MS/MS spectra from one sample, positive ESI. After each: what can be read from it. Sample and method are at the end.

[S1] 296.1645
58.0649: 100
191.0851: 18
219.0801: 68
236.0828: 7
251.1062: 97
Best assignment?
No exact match. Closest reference: Magnoflorine, COc1ccc2c(c1O)-c1c(O)c(OC)cc3c1C(C2)[N+](C)(C)CC3 ([M]+ 342.1700), shifted by -46.0055 (-CH2O2). Ion formula C19H22NO2+. The formula is firmer than the structure. RT = 311 s.
Peak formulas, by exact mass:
- 58.0649 C3H8N+
- 191.0851 C15H11+
- 219.0801 C16H11O+ loss of C3H11NO
- 251.1062 C17H15O2+ loss of C2H7N

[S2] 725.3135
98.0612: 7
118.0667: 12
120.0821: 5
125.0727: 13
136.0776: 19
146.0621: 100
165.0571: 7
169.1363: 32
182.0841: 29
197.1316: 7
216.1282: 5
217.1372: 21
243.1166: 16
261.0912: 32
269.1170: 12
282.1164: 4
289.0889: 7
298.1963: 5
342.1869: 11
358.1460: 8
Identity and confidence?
No confident match or formula. RT = 312 s

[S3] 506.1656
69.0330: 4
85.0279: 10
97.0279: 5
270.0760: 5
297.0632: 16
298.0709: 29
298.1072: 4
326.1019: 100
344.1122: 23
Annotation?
Ion formula C24H28NO11+; adduct and structure open. RT = 312 s.
Peak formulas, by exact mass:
- 69.0330 C4H5O+
- 85.0279 C4H5O2+
- 97.0279 C5H5O2+
- 270.0760 C15H12NO4+
- 297.0632 C16H11NO5+•
- 298.0709 C16H12NO5+
- 298.1072 C17H16NO4+
- 326.1019 C18H16NO5+
- 344.1122 C18H18NO6+

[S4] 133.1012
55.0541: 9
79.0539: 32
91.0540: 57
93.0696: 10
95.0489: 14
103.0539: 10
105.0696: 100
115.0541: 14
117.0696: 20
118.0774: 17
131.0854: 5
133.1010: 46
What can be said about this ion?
Ion formula C10H13+; adduct and structure open. Likely class: Benzene and substituted derivatives. RT = 313 s.
Peak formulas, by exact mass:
- 55.0541 C4H7+ loss of C6H6
- 79.0539 C6H7+ loss of C4H6
- 91.0540 C7H7+ loss of C3H6
- 93.0696 C7H9+ loss of C3H4
- 103.0539 C8H7+ loss of C2H6
- 105.0696 C8H9+ loss of C2H4
- 117.0696 C9H9+ loss of CH4
- 118.0774 C9H10+•
- 133.1010 precursor

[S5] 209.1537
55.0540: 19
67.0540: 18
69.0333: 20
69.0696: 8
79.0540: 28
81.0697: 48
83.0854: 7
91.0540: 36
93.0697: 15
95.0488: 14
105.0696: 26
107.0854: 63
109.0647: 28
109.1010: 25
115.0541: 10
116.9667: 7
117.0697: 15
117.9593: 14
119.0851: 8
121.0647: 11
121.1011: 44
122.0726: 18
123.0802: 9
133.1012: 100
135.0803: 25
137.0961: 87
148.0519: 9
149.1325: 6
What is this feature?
Ion formula C13H21O2+; adduct and structure open. RT = 314 s.
Chance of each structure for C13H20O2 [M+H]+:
- CC1=CC(=O)CC(C)(C)C1C=CC(C)O (0.35)
- none of these (0.65)
Peak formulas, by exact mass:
- 55.0540 C4H7+
- 67.0540 C5H7+
- 69.0333 C4H5O+
- 69.0696 C5H9+
- 79.0540 C6H7+
- 81.0697 C6H9+
- 83.0854 C6H11+
- 91.0540 C7H7+
- 93.0697 C7H9+
- 95.0488 C6H7O+
- 105.0696 C8H9+
- 107.0854 C8H11+
- 109.0647 C7H9O+
- 109.1010 C8H13+
- 119.0851 C9H11+ loss of C4H10O2
- 121.0647 C8H9O+ loss of C5H12O
- 121.1011 C9H13+ loss of C4H8O2
- 122.0726 C8H10O+•
- 123.0802 C8H11O+ loss of C5H10O
- 133.1012 C10H13+ loss of C3H8O2
- 135.0803 C9H11O+ loss of C4H10O
- 137.0961 C9H13O+ loss of C4H8O
- 149.1325 C11H17+ loss of C2H4O2

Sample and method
Organism: Piper
Acquired on: Orbitrap ID-X
Preparation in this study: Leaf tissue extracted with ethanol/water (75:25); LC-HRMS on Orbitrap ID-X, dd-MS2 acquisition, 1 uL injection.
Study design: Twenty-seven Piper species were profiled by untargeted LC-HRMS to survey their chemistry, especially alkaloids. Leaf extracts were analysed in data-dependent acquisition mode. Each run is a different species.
Material: leaf
Method: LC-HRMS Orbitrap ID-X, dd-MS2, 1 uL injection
Extract: ethanol/water 75:25
Data set: Piper Plants LC-HRMS Screening
